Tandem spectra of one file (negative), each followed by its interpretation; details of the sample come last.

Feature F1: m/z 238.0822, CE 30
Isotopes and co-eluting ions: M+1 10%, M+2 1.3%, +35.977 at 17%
82.0282 (56)[C4H4NO-] 109.0385 (1) 110.0231 (14)[C5H4NO2-] 112.0389 (6)[C5H6NO2-] 126.0180 (5)[C5H4NO3-] 127.0497 (45)[C5H7N2O2-] 128.0335 (12)[C5H6NO3-] 167.0813 (16)[C8H11N2O2-] 195.0761 (4)[C9H11N2O3-] 211.0723 (1) 238.0822 (100)[precursor]
ID: Ion formula C10H12N3O4-; adduct and structure open. Estimated probability 1.00. Elutes at 4.1 min.

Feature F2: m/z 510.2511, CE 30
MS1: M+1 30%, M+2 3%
74.0231 (5)[C2H4NO2-] 96.9585 (93)[HO4S-] 430.2947 (8) 510.2509 (100)[precursor]
ID: Likely formula C26H41NO7S ([M-H]-, ion C26H40NO7S-). Estimated probability 0.99. Elutes at 5.1 min.
Candidates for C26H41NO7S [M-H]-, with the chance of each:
  CC(CCC(=O)NCC(=O)O)C1CCC2C3CC=C4CC(OS(=O)(=O)O)CCC4(C)C3CCC12C 0.49
  none of these 0.51

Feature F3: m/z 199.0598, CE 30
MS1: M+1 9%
55.0174 (15)[C3H3O-] 59.0123 (25)[C2H3O2-] 73.0282 (5)[C3H5O2-] 87.0071 (21)[C3H3O3-] 99.0436 (85)[C5H7O2-] 125.0230 (9)[C6H5O3-] 127.0386 (23)[C6H7O3-] 137.0589 (7)[C8H9O2-] 139.0383 (75)[C7H7O3-] 143.0335 (8)[C6H7O4-] 155.0342 (15)[C7H7O4-] 155.0697 (9)[C8H11O3-] 181.0495 (21)[C9H9O4-] 199.0597 (100)[precursor]
ID: Formula only (level 4): ion C9H11O5-; adduct uncertain. Elutes at 5.1 min.

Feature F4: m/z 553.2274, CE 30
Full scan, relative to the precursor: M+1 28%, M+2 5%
59.0123 (23) 71.0123 (17)[C3H3O2-] 75.0073 (13)[C2H3O3-] 85.0278 (45)[C4H5O2-] 95.0124 (19)[C5H3O2-] 99.0074 (17)[C4H3O3-] 113.0228 (100)[C5H5O3-] 117.0178 (7)[C4H5O4-] 175.0234 (27)[C6H7O6-] 182.0576 (5) 313.1430 (7) 345.1689 (36)[C20H25O5-] 377.1957 (20) 553.2265 (37)[precursor]
ID: Ion formula C27H37O12-; adduct and structure open. Estimated probability 0.99. Elutes at 6.0 min.

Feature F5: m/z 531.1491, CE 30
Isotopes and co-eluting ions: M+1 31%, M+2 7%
59.0122 (26) 71.0121 (13) 75.0071 (13)[C2H3O3-] 85.0278 (43)[C4H5O2-] 89.0223 (4) 95.0123 (17)[C5H3O2-] 99.0070 (22)[C4H3O3-] 113.0228 (100)[C5H5O3-] 117.0171 (5) 129.0182 (6)[C5H5O4-] 175.0231 (18)[C6H7O6-] 340.0951 (35) 355.1169 (38)[C20H19O6-] 531.1476 (8)[precursor]
ID: Likely formula C26H28O12 ([M-H]-, ion C26H27O12-). Estimated probability 0.92. Elutes at 6.2 min.

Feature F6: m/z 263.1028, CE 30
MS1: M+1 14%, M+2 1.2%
74.0231 (6) 127.0497 (13)[C5H7N2O2-] 128.0340 (4)[C5H6NO3- (*C(CCC(N)=O)C(=O)O)] 145.0603 (100)[C5H9N2O3- (*NC(CCC(N)=O)C(=O)O)] 263.1004 (9)[precursor]
ID: [M-H]- of Phenylacetylglutamine (C13H16N2O4); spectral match. NC(=O)CCC(NC(=O)Cc1ccccc1)C(=O)O. Elutes at 6.1 min.

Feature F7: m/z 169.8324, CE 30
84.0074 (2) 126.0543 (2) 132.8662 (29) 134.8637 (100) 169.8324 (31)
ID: Not annotated. Elutes at 3.4 min.

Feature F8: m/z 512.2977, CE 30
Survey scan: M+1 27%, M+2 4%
78.9574 (3) 224.0684 (9)[C14H10NO2-] 227.2005 (100)[C14H27O2-] 452.2768 (36)
ID: lysophosphatidylcholine; LPC 14:0; C22H46NO7P; [M+HCOO]-. Elutes at 5.7 min.

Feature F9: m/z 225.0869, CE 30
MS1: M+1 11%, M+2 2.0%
59.0122 (7) 67.0172 (3) 71.0121 (9) 112.0386 (10)[C5H6NO2-] 113.0703 (7)[C5H9N2O-] 123.0543 (2) 152.0570 (2) 153.0656 (14)[C7H9N2O2-] 165.0652 (26)[C8H9N2O2-] 167.0451 (7)[C7H7N2O3-] 179.0814 (2)[C9H11N2O2-] 181.0968 (60)[C9H13N2O2-] 207.0755 (4)[C10H11N2O3-] 225.0869 (100)[precursor]
ID: Ion formula C10H13N2O4-; adduct and structure open. Estimated probability 1.00. Elutes at 4.7 min.

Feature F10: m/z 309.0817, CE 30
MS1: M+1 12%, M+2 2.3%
131.0333 (100)[C5H7O4-] 142.0272 (9) 153.1380 (8) 263.0756 (18)[C10H15O8-] 290.8380 (8)
ID: Ion formula C11H17O10-; adduct and structure open. Estimated probability 0.92. Elutes at 3.5 min.

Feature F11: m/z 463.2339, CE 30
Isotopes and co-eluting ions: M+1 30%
74.0231 (40)[C2H4NO2-] 116.0490 (16)[C8H6N-] 159.0914 (13)[C10H11N2-] 167.0811 (24)[C8H11N2O2-] 199.8091 (12) 203.0812 (100)[C11H11N2O2-] 259.1444 (27) 272.1765 (5) 273.1613 (5)[C21H21-] 276.1700 (7)[C15H22N3O2-] 334.1768 (21)[C22H24NO2-] 402.2178 (6) 419.2440 (12) 463.2319 (67)[precursor]
ID: Ion formula C26H31N4O4-; adduct and structure open. Estimated probability 0.99. Elutes at 5.6 min.

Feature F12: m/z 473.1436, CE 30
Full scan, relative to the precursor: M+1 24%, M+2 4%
59.0123 (19)[C2H3O2-] 71.0123 (11)[C3H3O2-] 75.0072 (11)[C2H3O3-] 85.0279 (41)[C4H5O2-] 87.0072 (7)[C3H3O3-] 95.0123 (15)[C5H3O2-] 99.0070 (17)[C4H3O3-] 113.0228 (100)[C5H5O3-] 117.0179 (6)[C4H5O4-] 129.0175 (6)[C5H5O4-] 175.0231 (36)[C6H7O6-] 253.1224 (14) 297.1121 (95) 473.1433 (63)[precursor]
ID: Ion formula C24H25O10-; adduct and structure open. Estimated probability 0.99. Elutes at 6.1 min.

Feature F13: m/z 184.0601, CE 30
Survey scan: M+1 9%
60.0352 (2) 69.0327 (2) 70.0284 (9)[C3H4NO-] 83.0484 (2) 96.0439 (15)[C5H6NO-] 98.0595 (7)[C5H8NO-] 125.0467 (4) 140.0700 (100)[C7H10NO2-] 166.0494 (3) 184.0601 (76)[precursor]
ID: Likely formula C8H11NO4 ([M-H]-, ion C8H10NO4-). Estimated probability 0.98. Elutes at 5.2 min.

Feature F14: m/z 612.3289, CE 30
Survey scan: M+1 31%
229.1940 (5)[C17H25-] 242.0790 (11)[C14H12NO3-] 283.2416 (32)[C21H31-] 304.2035 (2) 327.2317 (100) 552.3076 (38)
ID: LPC 22:6, C30H50NO7P, [M+HCOO]-; lysophosphatidylcholine by its class-specific fragments. Elutes at 5.4 min.

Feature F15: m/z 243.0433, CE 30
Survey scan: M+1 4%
74.0231 (51)[C2H4NO2-] 82.9572 (7) 91.9851 (6) 100.0024 (96)[C3H2NO3-] 108.0439 (100)[C6H6NO-] 116.0160 (15)[C4H6NOS-] 143.0448 (13)[C5H7N2O3-] 165.0657 (76)[C8H9N2O2-] 173.2137 (6) 209.0555 (63)[C9H9N2O4-] 243.0434 (81)[precursor]
ID: Likely formula C9H12N2O4S ([M-H]-, ion C9H11N2O4S-). Likely class: Carboxylic acids and derivatives. Estimated probability 0.72. Elutes at 5.7 min.
Candidates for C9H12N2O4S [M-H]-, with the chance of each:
  O=C(O)CNC(=O)C1CSC2CCC(=O)N21 (in silico) 0.20
  none of these 0.80

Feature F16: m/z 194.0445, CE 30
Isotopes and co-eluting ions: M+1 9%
74.0230 (14)[C2H4NO2-] 76.9982 (3) 79.9637 (3) 93.0329 (52)[C6H5O-] 100.0024 (100)[C3H2NO3-] 150.0547 (20)[C8H8NO2-] 194.0450 (11)[precursor]
ID: Ion formula C9H8NO4-; adduct and structure open. Estimated probability 1.00. Elutes at 5.9 min.

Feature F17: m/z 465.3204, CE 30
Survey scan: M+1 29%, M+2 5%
218.2694 (1) 399.2932 (1) 401.3034 (8)[C26H41O3-] 407.8997 (1) 449.2346 (1) 465.3203 (100)[precursor]
ID: Ion formula C27H45O6-; adduct and structure open. Estimated probability 0.96. Elutes at 4.7 min.
Candidates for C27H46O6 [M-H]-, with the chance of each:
  CC(CCCC(C)(O)C(=O)O)C1CCC2C3C(O)CC4CC(O)CCC4(C)C3CC(O)C12C 0.12
  CCC1C(O)C2C3CCC(C(C)CC(O)C(=O)O)C3(C)C(O)CC2C2(C)CCC(O)CC12C 0.04
  none of these 0.84

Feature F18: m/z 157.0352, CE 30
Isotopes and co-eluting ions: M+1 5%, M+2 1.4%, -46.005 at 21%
71.0234 (4) 97.0027 (100)[C3HN2O2-] 108.9048 (2) 114.0292 (84)[C3H4N3O2-] 157.0358 (12)[precursor]
ID: Ion formula C4H5N4O3-; adduct and structure open. Estimated probability 1.00. Elutes at 5.8 min.

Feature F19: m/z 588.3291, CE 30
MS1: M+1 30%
59.0122 (3) 205.1946 (2) 242.0787 (6)[C7H17NO6P-] 259.2419 (7) 303.2319 (100) 528.3077 (20)
ID: [M+HCOO]- of LPC 20:4, C28H50NO7P (rule-based lipid annotation). Elutes at 5.4 min.

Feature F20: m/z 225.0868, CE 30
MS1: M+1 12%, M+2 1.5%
59.0123 (7)[C2H3O2-] 67.0173 (2) 71.0123 (9)[C3H3O2-] 112.0391 (8)[C5H6NO2-] 113.0703 (9)[C5H9N2O-] 123.0547 (2) 153.0652 (13)[C7H9N2O2-] 165.0652 (26)[C8H9N2O2-] 167.0447 (6)[C7H7N2O3-] 179.0453 (2) 179.0815 (2) 181.0969 (61)[C9H13N2O2-] 207.0770 (5) 225.0872 (100)[precursor]
ID: Ion formula C10H13N2O4-; adduct and structure open. Estimated probability 1.00. Elutes at 3.9 min.

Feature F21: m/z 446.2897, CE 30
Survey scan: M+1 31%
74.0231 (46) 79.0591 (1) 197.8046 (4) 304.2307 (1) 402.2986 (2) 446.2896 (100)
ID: Unknown. Elutes at 4.2 min.

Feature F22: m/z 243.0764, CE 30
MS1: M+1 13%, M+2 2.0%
74.0232 (11)[C2H4NO2-] 100.0024 (76)[C3H2NO3-] 142.0646 (100)[C10H8N-] 168.0435 (10)[C11H6NO-]
ID: Ion formula C13H11N2O3-; adduct and structure open. Estimated probability 1.00. Elutes at 4.4 min.

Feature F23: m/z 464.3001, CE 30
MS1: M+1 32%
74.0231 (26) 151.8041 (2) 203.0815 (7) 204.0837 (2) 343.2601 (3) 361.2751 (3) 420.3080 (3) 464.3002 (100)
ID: Not annotated. Elutes at 5.6 min.

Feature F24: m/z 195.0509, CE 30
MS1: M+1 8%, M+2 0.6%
110.0344 (2)[C4H4N3O-] 137.0213 (2) 180.0274 (42)[C6H4N4O3-•] 195.0509 (100)[precursor]
ID: 1,7-dimethyluric acid, C7H8N4O3, [M-H]-, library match (level 2). SMILES c12c(=O)n(C)c(=O)[nH]c1[nH]c(=O)n2C. Elutes at 4.5 min.

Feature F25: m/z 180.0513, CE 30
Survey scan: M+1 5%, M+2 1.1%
50.0003 (2) 135.0296 (56)[C5H3N4O-] 137.0212 (2) 137.0453 (9)[C5H5N4O-] 138.0288 (2) 141.9650 (2) 163.0247 (30) 165.0276 (9) 180.0512 (100)[precursor]
ID: Likely formula C6H7N5O2 ([M-H]-, ion C6H6N5O2-). Estimated probability 0.99. Elutes at 6.1 min.
Candidates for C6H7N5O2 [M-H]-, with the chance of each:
  2-imino-7-methyl-3H-purine-6,8-diol, Cn1c(=O)[nH]c2[nH]c(N)nc(=O)c21 0.22
  2-amino-9-methyl-1,7-dihydropurine-6,8-dione, Cn1c(=O)[nH]c2c(=O)[nH]c(N)nc21 0.19
  2-amino-3-methyl-7,9-dihydropurine-6,8-dione, Cn1c(N)nc(=O)c2[nH]c(=O)[nH]c21 0.08
  Cn1c(=O)[nH]c2c(N)[nH]c(=O)nc21 0.08
  2-amino-4a,5,7,8-tetrahydropteridine-4,6-dione, NC1=NC(=O)C2NC(=O)CNC2=N1 0.04
  none of these 0.39

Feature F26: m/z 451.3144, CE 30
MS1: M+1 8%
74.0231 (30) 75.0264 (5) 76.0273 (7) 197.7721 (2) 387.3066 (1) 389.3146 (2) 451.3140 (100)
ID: Not annotated. Elutes at 4.8 min.

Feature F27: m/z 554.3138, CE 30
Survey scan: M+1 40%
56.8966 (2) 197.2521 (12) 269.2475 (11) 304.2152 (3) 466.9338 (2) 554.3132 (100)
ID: No annotation. Elutes at 5.5 min.

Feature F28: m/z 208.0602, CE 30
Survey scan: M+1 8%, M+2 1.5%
134.0596 (12)[C8H8NO-] 136.0749 (2) 149.0471 (2) 164.0701 (100)[C9H10NO2-] 208.0602 (27)[precursor]
ID: Likely formula C10H11NO4 ([M-H]-, ion C10H10NO4-). Estimated probability 0.99. Elutes at 5.1 min.

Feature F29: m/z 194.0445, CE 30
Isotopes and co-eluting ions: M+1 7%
82.0282 (9)[C4H4NO-] 93.0329 (47)[C6H5O-] 122.0593 (93)[C7H8NO-] 150.0544 (100)[C8H8NO2-] 194.0445 (11)[precursor]
ID: Likely formula C9H9NO4 ([M-H]-, ion C9H8NO4-). Estimated probability 0.98. Elutes at 3.4 min.
Candidates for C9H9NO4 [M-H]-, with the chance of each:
  2-[[(E)-3-(furan-2-yl)prop-2-enoyl]amino]acetic acid, O=C(O)CNC(=O)C=Cc1ccco1 0.46
  3-(furan-2-yl)-5-oxopyrrolidine-2-carboxylic acid, O=C1CC(c2ccco2)C(C(=O)O)N1 0.06
  none of these 0.48

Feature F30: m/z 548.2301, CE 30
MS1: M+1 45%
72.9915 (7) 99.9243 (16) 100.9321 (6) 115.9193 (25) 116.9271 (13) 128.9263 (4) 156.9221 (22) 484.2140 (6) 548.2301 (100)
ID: Unknown. Elutes at 4.8 min.

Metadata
Species: Homo sapiens
Acquired on: Thermo Q Exactive Plus Orbitrap
Study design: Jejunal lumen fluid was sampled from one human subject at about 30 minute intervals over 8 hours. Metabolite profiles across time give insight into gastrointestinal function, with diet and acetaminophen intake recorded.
This injection: method: HILIC, negative mode; time: time point 12; material: jejunum lumen supernatant; factor: Time point 12
Study: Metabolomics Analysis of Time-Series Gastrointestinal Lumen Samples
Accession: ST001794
